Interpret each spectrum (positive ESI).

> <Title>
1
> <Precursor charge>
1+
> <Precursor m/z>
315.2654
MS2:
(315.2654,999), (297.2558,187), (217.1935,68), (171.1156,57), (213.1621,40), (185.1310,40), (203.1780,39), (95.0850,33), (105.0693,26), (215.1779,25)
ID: Composition C22H35O+; not identified further. (p = 1.00). Retention 24.4 min.
Fragment ions: m/z 315.2654 C22H35O+ (precursor) | m/z 297.2558 C22H33+ loss of H2O | m/z 217.1935 C16H25+ loss of C6H10O | m/z 215.1779 C16H23+ | m/z 213.1621 C16H21+ | m/z 203.1780 C15H23+ | m/z 185.1310 C14H17+ | m/z 171.1156 C13H15+ | m/z 105.0693 C8H9+ | m/z 95.0850 C7H11+

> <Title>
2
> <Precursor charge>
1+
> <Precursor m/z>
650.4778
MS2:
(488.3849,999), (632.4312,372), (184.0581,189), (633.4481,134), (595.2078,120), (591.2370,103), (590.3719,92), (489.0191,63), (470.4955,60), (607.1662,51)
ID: Unassigned. Retention 28.5 min.

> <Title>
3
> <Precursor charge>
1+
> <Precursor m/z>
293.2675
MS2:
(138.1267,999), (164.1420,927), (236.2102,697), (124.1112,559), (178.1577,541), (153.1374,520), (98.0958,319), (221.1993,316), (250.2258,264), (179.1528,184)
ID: Likely formula C17H32N4 ([M+H]+, ion C17H33N4+). (p = 0.95). Retention 29.4 min.
Fragment ions: m/z 250.2258 C15H28N3+ loss of C2H5N | m/z 236.2102 C14H26N3+ loss of C3H7N | m/z 221.1993 C14H25N2+ loss of C3H8N2 | m/z 179.1528 C11H19N2+ | m/z 178.1577 C12H20N+ | m/z 164.1420 C11H18N+ | m/z 153.1374 C9H17N2+ | m/z 138.1267 C9H16N+ | m/z 124.1112 C8H14N+ | m/z 98.0958 C6H12N+

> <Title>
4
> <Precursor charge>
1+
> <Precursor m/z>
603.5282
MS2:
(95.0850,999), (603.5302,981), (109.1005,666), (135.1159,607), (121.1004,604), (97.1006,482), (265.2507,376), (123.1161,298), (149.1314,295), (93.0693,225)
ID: Composition C39H71O4+; not identified further. Class: Glycerolipids. (p = 1.00). Retention 70.8 min.
Fragment ions: m/z 603.5302 C39H71O4+ (precursor) | m/z 265.2507 C18H33O+ | m/z 149.1314 C11H17+ | m/z 135.1159 C10H15+ | m/z 123.1161 C9H15+ | m/z 121.1004 C9H13+ | m/z 109.1005 C8H13+ | m/z 97.1006 C7H13+ | m/z 95.0850 C7H11+ | m/z 93.0693 C7H9+

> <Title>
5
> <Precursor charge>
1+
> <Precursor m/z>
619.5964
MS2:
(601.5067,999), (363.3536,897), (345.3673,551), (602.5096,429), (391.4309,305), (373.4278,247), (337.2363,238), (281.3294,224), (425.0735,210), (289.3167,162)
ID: No annotation. Retention 73.2 min.

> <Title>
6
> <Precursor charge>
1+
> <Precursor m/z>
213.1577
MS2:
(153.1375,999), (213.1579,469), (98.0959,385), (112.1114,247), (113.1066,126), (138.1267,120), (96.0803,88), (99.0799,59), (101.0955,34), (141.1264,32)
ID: Composition C11H21N2O2+; not identified further. (p = 0.99). Retention 76.1 min.
Fragment ions: m/z 213.1579 C11H21N2O2+ (precursor) | m/z 153.1375 C9H17N2+ loss of C2H4O2 | m/z 138.1267 C9H16N+ loss of C2H5NO2 | m/z 113.1066 C6H13N2+ | m/z 112.1114 C7H14N+ | m/z 99.0799 C6H11O+ | m/z 98.0959 C6H12N+ | m/z 96.0803 C6H10N+

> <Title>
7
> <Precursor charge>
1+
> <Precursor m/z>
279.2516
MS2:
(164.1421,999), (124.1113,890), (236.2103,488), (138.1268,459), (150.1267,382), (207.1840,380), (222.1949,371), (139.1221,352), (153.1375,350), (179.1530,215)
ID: Likely formula C16H30N4 ([M+H]+, ion C16H31N4+). (p = 0.74). Retention 77.2 min.
Fragment ions: m/z 236.2103 C14H26N3+ loss of C2H5N | m/z 222.1949 C13H24N3+ loss of C3H7N | m/z 207.1840 C13H23N2+ loss of C3H8N2 | m/z 179.1530 C11H19N2+ | m/z 164.1421 C11H18N+ | m/z 153.1375 C9H17N2+ | m/z 150.1267 C10H16N+ | m/z 139.1221 C8H15N2+ | m/z 138.1268 C9H16N+ | m/z 124.1113 C8H14N+

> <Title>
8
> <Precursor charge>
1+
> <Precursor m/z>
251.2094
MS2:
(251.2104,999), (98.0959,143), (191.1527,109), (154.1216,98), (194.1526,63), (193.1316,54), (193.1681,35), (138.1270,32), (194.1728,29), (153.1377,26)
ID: Ion C15H27N2O+; neutral C15H26N2O, RDBE 4; structure open. Retention 79.1 min.
Fragment ions: m/z 251.2104 C15H27N2O+ (precursor) | m/z 194.1526 C12H20NO+ loss of C3H7N | m/z 193.1681 C12H21N2+ loss of C3H6O | m/z 193.1316 C11H17N2O+ loss of C4H10 | m/z 191.1527 C12H19N2+ loss of C3H8O | m/z 154.1216 C9H16NO+ loss of C6H11N | m/z 153.1377 C9H17N2+ loss of C6H10O | m/z 138.1270 C9H16N+ | m/z 98.0959 C6H12N+

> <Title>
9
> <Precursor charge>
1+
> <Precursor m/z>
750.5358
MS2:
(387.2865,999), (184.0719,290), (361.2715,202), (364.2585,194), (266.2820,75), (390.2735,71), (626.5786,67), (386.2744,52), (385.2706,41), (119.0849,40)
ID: Composition C43H77NO7P+; not identified further. (p = 1.00). Retention 79.5 min.
Fragment ions: m/z 390.2735 C20H41NO4P+ | m/z 387.2865 C25H39O3+ | m/z 385.2706 C25H37O3+ | m/z 364.2585 C18H39NO4P+ | m/z 361.2715 C23H37O3+ | m/z 266.2820 C18H36N+ | m/z 184.0719 C5H15NO4P+ | m/z 119.0849 C9H11+

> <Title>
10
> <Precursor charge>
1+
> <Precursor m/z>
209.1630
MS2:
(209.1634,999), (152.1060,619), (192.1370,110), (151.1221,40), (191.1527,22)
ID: Likely formula C12H20N2O ([M+H]+, ion C12H21N2O+). (p = 0.88). Retention 79.6 min.
Fragment ions: m/z 209.1634 C12H21N2O+ (precursor) | m/z 192.1370 C12H18NO+ loss of NH3 | m/z 152.1060 C9H14NO+ loss of C3H7N | m/z 151.1221 C9H15N2+ loss of C3H6O

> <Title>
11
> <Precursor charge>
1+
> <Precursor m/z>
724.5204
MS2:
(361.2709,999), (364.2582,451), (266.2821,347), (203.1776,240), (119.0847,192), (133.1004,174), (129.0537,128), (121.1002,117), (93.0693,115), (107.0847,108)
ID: Composition C41H75NO7P+; not identified further. (p = 1.00). Retention 80.8 min.
Fragment ions: m/z 364.2582 C18H39NO4P+ | m/z 361.2709 C23H37O3+ | m/z 266.2821 C18H36N+ | m/z 203.1776 C15H23+ | m/z 133.1004 C10H13+ | m/z 129.0537 C6H9O3+ | m/z 121.1002 C9H13+ | m/z 119.0847 C9H11+ | m/z 107.0847 C8H11+ | m/z 93.0693 C7H9+

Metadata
Species: Mus musculus
Preparation in this study: Modified Folch chloroform-methanol-water extraction; lipid layer in methanol; nanoUPLC HSS T3 column, 90 min gradient; Velos Orbitrap, HCD and CID, positive mode.
Strain: C57BL/6J
Material: lung
Method: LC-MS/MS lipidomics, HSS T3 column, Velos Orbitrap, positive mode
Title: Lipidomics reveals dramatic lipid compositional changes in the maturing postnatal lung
